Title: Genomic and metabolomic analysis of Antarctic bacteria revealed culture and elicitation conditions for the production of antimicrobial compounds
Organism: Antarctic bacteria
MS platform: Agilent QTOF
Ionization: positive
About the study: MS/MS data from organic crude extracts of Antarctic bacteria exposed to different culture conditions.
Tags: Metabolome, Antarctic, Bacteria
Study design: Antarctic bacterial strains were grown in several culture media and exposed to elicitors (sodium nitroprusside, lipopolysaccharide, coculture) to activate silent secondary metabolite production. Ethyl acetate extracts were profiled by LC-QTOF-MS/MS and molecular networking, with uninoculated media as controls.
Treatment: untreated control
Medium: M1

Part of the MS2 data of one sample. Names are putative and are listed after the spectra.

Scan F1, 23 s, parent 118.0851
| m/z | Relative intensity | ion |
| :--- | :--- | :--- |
| 52.017 | 25 | C3H2N+ (C2H10O2 lost) |
| 52.028 | 20 |  |
| 58.064 | 91 | C3H8N+ (C2H4O2 lost) |
| 59.071 | 210 |  |
| 64.016 | 6 |  |
| 80.048 | 23 |  |
| 91.024 | 14 |  |
| 92.045 | 10 |  |
| 93.045 | 28 |  |
| 94.035 | 8 |  |
| 94.065 | 31 |  |
| 104.964 | 16 |  |
| 118.086 | 1000 | precursor |
Scan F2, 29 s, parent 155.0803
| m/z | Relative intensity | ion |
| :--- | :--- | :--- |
| 55.042 | 25 |  |
| 55.054 | 43 | C4H7+ |
| 56.011 | 24 |  |
| 58.029 | 106 | C2H4NO+ (C5H7NO lost) |
| 67.043 | 26 |  |
| 68.048 | 34 |  |
| 70.065 | 1000 | C4H8N+ (C3H3NO2 lost) |
| 71.067 | 62 |  |
| 82.064 | 173 | C5H8N+ (C2H3NO2 lost) |
| 83.072 | 54 |  |
| 85.041 | 41 | C3H5N2O+ (C4H6O lost) |
Scan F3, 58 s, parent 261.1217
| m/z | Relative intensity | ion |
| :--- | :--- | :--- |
| 70.065 | 1000 | C4H8N+ pyrrolinium (proline/pyrrolidine immonium) |
| 71.067 | 57 |  |
| 77.036 | 31 |  |
| 96.046 | 30 |  |
| 98.058 | 112 | C5H8NO+ |
| 107.048 | 421 | C7H7O+ hydroxybenzyl |
| 113.070 | 33 | C5H9N2O+ |
| 136.075 | 595 | C8H10NO+ tyrosine immonium |
| 137.077 | 107 |  |
| 147.045 | 39 | C9H7O2+ |
| 149.058 | 21 |  |
| 154.071 | 125 |  |
| 155.082 | 193 | C7H11N2O2+ |
| 156.085 | 34 |  |
| 189.097 | 25 |  |
| 227.135 | 26 |  |
| 233.123 | 64 |  |
| 234.126 | 28 |  |
| 261.122 | 63 | precursor |
Scan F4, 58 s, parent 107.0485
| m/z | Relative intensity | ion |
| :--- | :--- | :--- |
| 51.022 | 138 | C4H3+ (C3H4O lost) |
| 51.896 | 22 |  |
| 53.039 | 26 |  |
| 55.016 | 141 | C3H3O+ (C4H4 lost) |
| 77.038 | 1000 | C6H5+ (CH2O lost) |
| 78.042 | 74 |  |
| 79.053 | 131 | C6H7+ (CO lost) |
| 82.064 | 32 |  |
| 107.048 | 203 | precursor |
Scan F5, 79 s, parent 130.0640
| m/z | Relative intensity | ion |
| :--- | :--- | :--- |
| 51.022 | 68 | C4H3+ (C5H5N lost) |
| 58.067 | 49 |  |
| 59.073 | 128 |  |
| 60.079 | 18 |  |
| 75.022 | 27 |  |
| 77.039 | 210 | C6H5+ (C3H3N lost) |
| 78.031 | 28 |  |
| 78.043 | 25 |  |
| 90.044 | 28 |  |
| 91.060 | 21 |  |
| 102.045 | 44 |  |
| 103.054 | 545 | C8H7+ (HCN lost) |
| 104.055 | 91 |  |
| 104.890 | 24 |  |
| 105.072 | 27 |  |
| 118.051 | 40 |  |
| 128.052 | 92 |  |
| 130.066 | 1000 | precursor |
Scan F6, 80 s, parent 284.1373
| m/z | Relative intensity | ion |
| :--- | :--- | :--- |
| 70.064 | 53 |  |
| 71.066 | 55 |  |
| 77.036 | 21 |  |
| 108.083 | 32 |  |
| 125.074 | 47 |  |
| 130.064 | 1000 | C9H8N+ indolylmethyl (quinolinium) |
| 131.067 | 128 |  |
| 132.080 | 42 | C9H10N+ |
| 147.053 | 32 |  |
| 153.060 | 97 |  |
| 156.079 | 32 |  |
| 159.094 | 30 |  |
| 161.106 | 21 |  |
| 170.059 | 259 | C11H8NO+ |
| 171.059 | 23 |  |
| 172.057 | 69 |  |
| 267.112 | 31 |  |
Scan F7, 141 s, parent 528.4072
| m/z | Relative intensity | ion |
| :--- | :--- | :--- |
| 57.069 | 6 |  |
| 71.086 | 15 | C5H11+ |
| 85.100 | 14 | C6H13+ |
| 89.036 | 7 |  |
| 89.060 | 53 | C4H9O2+ |
| 117.089 | 8 |  |
| 133.086 | 35 | C6H13O3+ |
| 134.092 | 8 |  |
| 177.111 | 65 | C8H17O4+ |
| 221.135 | 7 |  |
| 223.138 | 20 |  |
| 229.218 | 48 |  |
| 265.159 | 17 |  |
| 266.173 | 6 |  |
| 273.238 | 21 |  |
| 274.248 | 6 |  |
| 317.264 | 10 |  |
| 371.223 | 20 | C16H35O9+ |
| 372.223 | 11 | C15H34NO9+ |
| 405.315 | 6 |  |
| 467.351 | 6 |  |
| 511.384 | 211 | C26H55O9+ (NH3 lost) |
| 512.384 | 110 |  |
| 513.388 | 11 |  |
| 514.390 | 5 |  |
| 528.410 | 1000 | precursor |
Scan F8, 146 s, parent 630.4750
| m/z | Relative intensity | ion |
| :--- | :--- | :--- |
| 57.071 | 218 | C4H9+ |
| 71.084 | 122 | C5H11+ |
| 83.085 | 62 | C6H11+ |
| 85.100 | 76 | C6H13+ |
| 87.043 | 149 | C4H7O2+ |
| 89.060 | 699 | C4H9O2+ |
| 90.062 | 117 |  |
| 99.115 | 84 | C7H15+ |
| 117.091 | 122 | C6H13O2+ |
| 133.084 | 1000 | C6H13O3+ |
| 162.121 | 78 |  |
| 177.112 | 370 | C8H17O4+ |
| 179.123 | 72 |  |
| 199.205 | 61 | C13H27O+ |
| 219.115 | 68 | C17H15+ |
| 221.137 | 305 | C10H21O5+ |
| 243.232 | 338 | C15H31O2+ |
| 244.236 | 107 |  |
| 265.166 | 73 |  |
| 287.250 | 226 |  |
| 309.188 | 67 | C14H29O7+ |
| 310.187 | 104 | C13H28NO7+ |
| 327.198 | 65 |  |
| 569.414 | 83 |  |
| 613.453 | 443 | C31H65O11+ (NH3 lost) |
| 614.449 | 247 | C30H64NO11+ (CH4 lost) |
| 615.449 | 73 |  |
| 630.479 | 920 | precursor |
Scan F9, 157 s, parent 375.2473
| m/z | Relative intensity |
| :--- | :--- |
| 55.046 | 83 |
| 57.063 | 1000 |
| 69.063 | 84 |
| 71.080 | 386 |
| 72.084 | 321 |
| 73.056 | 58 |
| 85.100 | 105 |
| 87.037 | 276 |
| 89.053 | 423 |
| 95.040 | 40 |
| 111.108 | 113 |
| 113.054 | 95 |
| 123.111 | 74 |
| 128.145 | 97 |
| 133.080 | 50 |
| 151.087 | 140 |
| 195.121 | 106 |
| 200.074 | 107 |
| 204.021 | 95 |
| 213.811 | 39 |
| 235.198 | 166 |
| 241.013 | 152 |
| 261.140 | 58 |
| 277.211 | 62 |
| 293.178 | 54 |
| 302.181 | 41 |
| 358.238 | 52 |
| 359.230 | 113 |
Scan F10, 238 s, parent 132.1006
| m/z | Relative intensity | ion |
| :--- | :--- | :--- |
| 53.039 | 56 | C4H5+ (C2H9NO2 lost) |
| 55.016 | 29 |  |
| 58.065 | 583 | C3H8N+ (C3H6O2 lost) |
| 59.072 | 455 |  |
| 60.081 | 610 | C3H10N+ (C3H4O2 lost) |
| 67.055 | 27 |  |
| 72.043 | 31 |  |
| 73.028 | 1000 | C3H5O2+ (C3H9N lost) |
| 74.029 | 32 |  |
| 75.031 | 23 |  |
| 91.055 | 29 |  |
| 104.105 | 76 | C5H14NO+ (CO lost) |
| 106.069 | 29 |  |
| 117.061 | 21 |  |
| 118.057 | 29 |  |
| 118.933 | 25 |  |
| 132.102 | 707 | precursor |

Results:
F1 (118.0851): The ion is C5H12NO2+.
F2 (155.0803): Likely formula C7H10N2O2 ([M+H]+, ion C7H11N2O2+). Likely class: Carboxylic acids and derivatives.
Ranked candidates for C7H10N2O2 [M+H]+: Cyclo-prolylglycine, O=C1NCC(=O)N2CCCC12, p=0.38; 3-prop-2-enylpiperazine-2,5-dione, C=CCC1NC(=O)CNC1=O, p=0.15; 3-propan-2-ylidenepiperazine-2,5-dione, CC(C)=C1NC(=O)CNC1=O, p=0.06; 6,7,8,8a-tetrahydro-4H-pyrrolo[1,2-a]pyrazine-1,3-dione, O=C1CN2CCCC2C(=O)N1, p=0.03; other, p=0.38
F3 (261.1217): C14H16N2O3, seen as [M+H]+. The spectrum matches cyclo(tyrosyl-prolyl), O=C1C(Cc2ccc(O)cc2)N=C(O)C2CCCN12 (MSI level 2). Isomers are not excluded.
F4 (107.0485): The ion is C7H7O+. May be an in-source fragment. Co-elutes with F3, which gives this ion as a fragment: possibly formed in the source.
F5 (130.0640): The ion is C9H8N+. May be an in-source fragment.
F6 (284.1373): C16H17N3O2, seen as [M+H]+. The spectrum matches cyclo(L-Trp-L-Pro), O=C1NC(Cc2c[nH]c3ccccc23)C(=O)N2CCCC12 (MSI level 2).
F7 (528.4072): Likely formula C26H54O9 ([M+NH4]+, ion C26H58NO9+).
Ranked candidates for C26H54O9 [M+NH4]+: CCCCCCCCCCOCCOCCOCCOCCOCCOCCOCCOCCO, p=0.48; CC(C)CCCCCCCOCCOCCOCCOCCOCCOCCOCCOCCO, p=0.05; CCCCCC(CCC)COCCOCCOCCOCCOCCOCCOCCOCCO, p=0.04; other, p=0.43
F8 (630.4750): The ion is C31H68NO11+.
F9 (375.2473): No annotation.
F10 (132.1006): The ion is C6H14NO2+. Likely class: Organonitrogen compounds.
Ranked candidates for C6H13NO2 [M+H]+: Beta-alanine betaine, C[N+](C)(C)CCC(=O)[O-], p=0.52; other, p=0.48
